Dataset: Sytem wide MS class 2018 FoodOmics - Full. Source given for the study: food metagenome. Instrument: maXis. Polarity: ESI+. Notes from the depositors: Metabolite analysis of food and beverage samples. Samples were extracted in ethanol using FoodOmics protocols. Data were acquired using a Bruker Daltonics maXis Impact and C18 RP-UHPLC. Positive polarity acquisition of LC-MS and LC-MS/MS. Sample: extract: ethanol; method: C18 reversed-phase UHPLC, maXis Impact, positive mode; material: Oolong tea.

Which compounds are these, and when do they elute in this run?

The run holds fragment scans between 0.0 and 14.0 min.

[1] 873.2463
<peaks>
{147.044, 999} C9H7O2+
{309.097, 372} C15H17O7+
{287.055, 285} C15H11O6+
{165.057, 144}
{291.089, 122}
{127.037, 68}
{313.081, 56}
{148.049, 53}
{119.050, 50}
</peaks>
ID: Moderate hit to camellikaempferoside A, CC1OC(OCC2OC(Oc3c(-c4ccc(O)cc4)oc4cc(O)cc(O)c4c3=O)C(OC(=O)C=Cc3ccc(O)cc3)C(OC3OCC(O)C(O)C3O)C2O)C(O)C(O)C1O; C41H44O21 as [M+H]+. The formula is firmer than the structure. (Flavonoids). RT 4.6 min.

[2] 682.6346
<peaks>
{664.621, 999} C42H82NO4+
{280.263, 843} C18H34NO+
{262.252, 629} C18H32N+
{298.273, 545} C18H36NO2+
{665.627, 533}
{263.257, 212}
{281.263, 189}
{384.392, 165}
{682.636, 154} C42H84NO5+ precursor
{646.615, 144} C42H80NO3+
</peaks>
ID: C42H84NO5+; most likely C42H83NO5 as [M+H]+. No structure assigned. Class: Sphingolipids. Estimated probability 0.99. RT 10.0 min.

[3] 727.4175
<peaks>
{727.418, 999} C43H60NaO8+ precursor
{667.397, 247} C41H56NaO6+
{668.401, 144} C41H57NaO6+•
{519.348, 114} C34H47O4+
{520.346, 42}
{171.042, 38} C9H8NaO2+
{607.367, 30}
{725.405, 29}
{669.404, 28}
</peaks>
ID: C43H60NaO8+; most likely C43H60O8 as [M+Na]+. No structure assigned. Class: Prenol lipids. Estimated probability 0.99. RT 8.7 min.
Ranked candidates for C43H60O8 [M+Na]+: 44% CC(=O)OC1CC(C2CCC34CC23CCC2C3(C)CCC(OC(=O)C=Cc5ccccc5)C(C)(C)C3CC(OC(C)=O)C24C)COC1C(C)(C)O | 4% CC(=O)OC1OC(C(OC(C)=O)C(C)(C)O)CC1C1CCC23CC12CCC1C2(C)CCC(OC(=O)C=Cc4ccccc4)C(C)(C)C2CCC13C (in silico) | 52% none of these

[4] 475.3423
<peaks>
{429.337, 999} C28H45O3+
{411.326, 265} C28H43O2+
{430.344, 231} C28H46O3+•
{289.217, 136}
{135.118, 130}
{412.326, 102}
{271.207, 92}
{149.132, 90} C11H17+
{149.095, 87}
{217.194, 86} C16H25+
</peaks>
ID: The ion is C29H47O5+. Estimated probability 0.98. RT 6.2 min.

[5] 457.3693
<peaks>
{457.366, 999} C30H49O3+ precursor
{189.163, 282} C14H21+
{231.174, 270} C16H23O+
{285.221, 242} C20H29O+
{439.354, 241}
{175.149, 122}
{245.186, 112}
{440.363, 112} C30H48O2+•
{203.180, 103} C15H23+
{191.180, 99} C14H23+
</peaks>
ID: C30H49O3+; most likely C30H48O3 as [M+H]+. No structure assigned. Class: Prenol lipids. Estimated probability 0.96. RT 7.2 min.

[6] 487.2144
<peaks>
{487.215, 999} C21H36NaO11+ precursor
{139.039, 125} C7H7O3+
{335.094, 123} C11H20NaO10+
{355.174, 55} C18H27O7+
{336.097, 51}
</peaks>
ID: C21H36NaO11+; most likely C21H36O11 as [M+Na]+. No structure assigned. Estimated probability 0.97. RT 3.9 min.

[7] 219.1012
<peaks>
{174.067, 999} C11H10O2+•
{129.070, 636} C10H9+
{158.072, 568} C11H10O+•
{141.070, 445} C11H9+
{115.055, 378} C9H7+
{145.063, 352}
{131.085, 334} C10H11+
{201.090, 309} C13H13O2+
{128.061, 289} C10H8+•
{131.048, 265}
</peaks>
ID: The ion is C13H15O3+. Estimated probability 1.00. RT 4.3 min.

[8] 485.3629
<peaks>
{485.362, 999} C31H49O4+ precursor
{189.164, 573} C14H21+
{217.158, 247} C15H21O+
{133.100, 198}
{173.131, 165}
{191.179, 162} C14H23+
{135.117, 158} C10H15+
{109.102, 155} C8H13+
{199.149, 153}
{235.168, 136} C15H23O2+
</peaks>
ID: The ion is C31H49O4+. Class: Prenol lipids. Estimated probability 1.00. RT 8.8 min.

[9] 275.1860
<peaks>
{131.049, 999} C9H7O+
{103.054, 239} C8H7+
{202.122, 225} C13H16NO+
{132.052, 97}
{120.081, 60} C8H10N+
{128.118, 57} C6H14N3+
{201.140, 56}
{219.148, 37}
</peaks>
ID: C15H23N4O+; most likely C15H22N4O as [M+H]+. No structure assigned. Estimated probability 0.94. RT 3.3 min.
Ranked candidates for C15H22N4O [M+H]+: 22% CNC(=N)NCCCCNC(=O)C=Cc1ccccc1 (in silico) | 78% none of these

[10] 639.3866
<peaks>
{639.387, 999} C36H56NaO8+ precursor
{579.365, 274} C34H52NaO6+
{519.342, 149} C32H48NaO4+
{580.369, 111}
{637.406, 102}
{520.349, 40} C32H49NaO4+•
{537.354, 35}
{581.371, 17}
{459.326, 13}
{538.357, 12}
</peaks>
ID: C36H56NaO8+; most likely C36H56O8 as [M+Na]+. No structure assigned. Estimated probability 0.94. RT 7.7 min.

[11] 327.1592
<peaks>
{137.059, 999} C8H9O2+
{163.074, 379} C10H11O2+
{133.064, 196} C9H9O+
{131.050, 168} C9H7O+
{151.076, 158} C9H11O2+
{103.053, 105} C8H7+
{138.063, 97}
{157.063, 67}
{263.105, 66}
{164.081, 60}
</peaks>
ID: The ion is C20H23O4+. Estimated probability 1.00. RT 4.2 min.
Ranked candidates: 30% Secoisolariciresinol, COc1cc(CC(CO)C(CO)Cc2ccc(O)c(OC)c2)ccc1O as [M+H-2H2O]+ | 3% COc1ccc2c(c1)CC(C1COc3ccc(OC)cc3C1)CO2 as [M+H]+ | 67% none of these

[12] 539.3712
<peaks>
{539.371, 999} C32H52NaO5+ precursor
{331.189, 110}
{230.166, 63} C16H22O+•
{333.203, 51} C18H30NaO4+
{273.182, 48} C16H26NaO2+
{262.155, 33} C16H22O3+•
{149.057, 32} C7H10NaO2+
{332.198, 27} C20H28O4+•
{231.169, 24}
{271.164, 15}
</peaks>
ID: The ion is C32H52NaO5+. This ion alone may not settle the call. Estimated probability 0.92. RT 9.0 min.

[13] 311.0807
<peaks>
{156.076, 999} C6H10N3O2+
{156.011, 356} C6H6NO2S+
{108.045, 324} C6H6NO+
{311.081, 196} C12H15N4O4S+ precursor
{245.103, 117} C12H13N4O2+
{92.050, 101} C6H6N+
{154.061, 98} C6H8N3O2+
{218.022, 89} C6H8N3O4S+
{173.058, 80}
{155.068, 54}
</peaks>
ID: The ion is C12H15N4O4S+. Class: Benzene and substituted derivatives. Estimated probability 1.00. RT 4.3 min.

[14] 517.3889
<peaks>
{191.179, 999} C14H23+
{175.149, 857} C13H19+
{209.187, 450}
{213.164, 411} C16H21+
{231.175, 409} C16H23O+
{135.115, 368}
{249.185, 358} C16H25O2+
{189.163, 228} C14H21+
{133.102, 220}
{119.087, 215}
</peaks>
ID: The ion is C32H53O5+. Estimated probability 0.94. RT 9.0 min.

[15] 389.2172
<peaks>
{149.096, 999} C10H13O+
{209.154, 610} C13H21O2+
{125.096, 350} C8H13O+
{153.091, 300} C9H13O2+
{191.141, 245}
{151.112, 202} C10H15O+
{163.147, 106} C12H19+
{210.157, 106}
{173.133, 96} C13H17+
{154.097, 93}
</peaks>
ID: C19H33O8+; most likely C19H32O8 as [M+H]+. No structure assigned. Class: Fatty Acyls. Estimated probability 0.99. RT 3.2 min.

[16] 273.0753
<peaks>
{131.049, 999} C9H7O+
{202.124, 213}
{103.054, 124} C8H7+
{201.140, 87}
{203.125, 43}
{123.045, 35}
{132.053, 32}
</peaks>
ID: C15H13O5+; most likely C15H12O5 as [M+H]+. No structure assigned. Estimated probability 0.94. RT 3.8 min.

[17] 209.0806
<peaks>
{134.036, 999} C8H6O2+•
{91.055, 767} C7H7+
{149.059, 763} C9H9O2+
{147.044, 759} C9H7O2+
{148.052, 620} C9H8O2+•
{121.064, 567} C8H9O+
{133.027, 535} C8H5O2+
{119.049, 492} C8H7O+
{118.041, 471} C8H6O+•
{103.054, 458} C8H7+
</peaks>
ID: The ion is C11H13O4+. Estimated probability 1.00. RT 3.9 min.
Ranked candidates for C11H12O4 [M+H]+: 15% Sinapaldehyde, COc1cc(C=CC=O)cc(OC)c1O | 85% none of these

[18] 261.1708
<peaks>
{131.049, 999} C9H7O+
{103.054, 259} C8H7+
{202.123, 108} C13H16NO+
{114.103, 80} C5H12N3+
{201.139, 62} C13H17N2+
{132.054, 57}
{261.170, 47} C14H21N4O+ precursor
</peaks>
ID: C14H21N4O+; most likely C14H20N4O as [M+H]+. No structure assigned. Class: Cinnamic acids and derivatives. Estimated probability 0.99. RT 3.0 min.
Ranked candidates for C14H20N4O [M+H]+: 23% N-[4-(diaminomethylideneamino)butyl]-3-phenylprop-2-enamide, N=C(N)NCCCCNC(=O)C=Cc1ccccc1 (in silico) | 77% none of these

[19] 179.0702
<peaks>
{91.054, 999} C7H7+
{136.051, 904}
{146.036, 762} C9H6O2+•
{118.041, 753} C8H6O+•
{119.048, 732} C8H7O+
{147.043, 681}
{107.049, 397} C7H7O+
{161.060, 272} C10H9O2+
{135.043, 270} C8H7O2+
{133.064, 204} C9H9O+
</peaks>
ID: C10H11O3+; most likely C10H10O3 as [M+H]+. No structure assigned. Estimated probability 0.94. RT 3.8 min.
Ranked candidates for C10H10O3 [M+H]+: 15% Coniferyl aldehyde, COc1cc(C=CC=O)ccc1O | 14% 3-(3-hydroxy-4-methoxyphenyl)prop-2-enal, COc1ccc(C=CC=O)cc1O | 5% 3-(2-hydroxy-3-methoxyphenyl)prop-2-enal, COc1cccc(C=CC=O)c1O | 4% 3-(3-hydroxy-2-methoxyphenyl)prop-2-enal, COc1c(O)cccc1C=CC=O | 62% none of these

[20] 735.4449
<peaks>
{735.444, 999} C42H64NaO9+ precursor
{635.391, 338}
{535.338, 266} C32H48NaO5+
{636.394, 196}
{536.343, 93}
{493.329, 44}
{537.354, 32} C32H50NaO5+
{637.394, 30}
{733.449, 26}
{476.321, 24}
</peaks>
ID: C42H64NaO9+; most likely C42H64O9 as [M+Na]+. No structure assigned. Estimated probability 0.93. RT 8.1 min.
Ranked candidates for C42H64O9 [M+Na]+: 21% C=CCCC(=O)OCC1(C)C(O)CCC2(C)C1CCC1(C)C2CC=C2C3CC(C)(C)C(OC(C)=O)C(O)C3(COC(=O)CCC=C)C(O)CC21C | 10% CC=C(C)C(=O)OC1C(OC(=O)C(C)=CC)C2(CO)C(CC1(C)C)C1=CCC3C4(C)CCC(O)C(C)(C)C4CCC3(C)C1(C)C(O)C2OC(C)=O | 69% none of these

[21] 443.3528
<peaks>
{189.164, 999} C14H21+
{191.180, 429} C14H23+
{175.149, 348} C13H19+
{217.160, 274}
{147.116, 261} C11H15+
{235.170, 252} C15H23O2+
{135.116, 241} C10H15+
{443.356, 226} C29H47O3+ precursor
{119.084, 219}
{207.173, 213} C14H23O+
</peaks>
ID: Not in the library, but it fragments like 3-Hydroxy-11-ursen-28,13-olide (CC1CCC23CCC4(C)C5(C)CCC6C(C)(C)C(O)CCC6(C)C5C=CC4(OC2=O)C3C1C) offset by -12.0000 = -C. Ion C29H47O3+, neutral C29H46O3. The link is tentative. RT 7.8 min.

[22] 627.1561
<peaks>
{319.044, 999} C15H11O8+
{624.034, 376}
{320.049, 205}
{303.049, 67} C15H11O7+
{625.038, 65}
{542.012, 45}
{321.046, 38}
{85.029, 34}
</peaks>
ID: The ion is C27H31O17+. Class: Flavonoids. Estimated probability 1.00. RT 3.5 min.
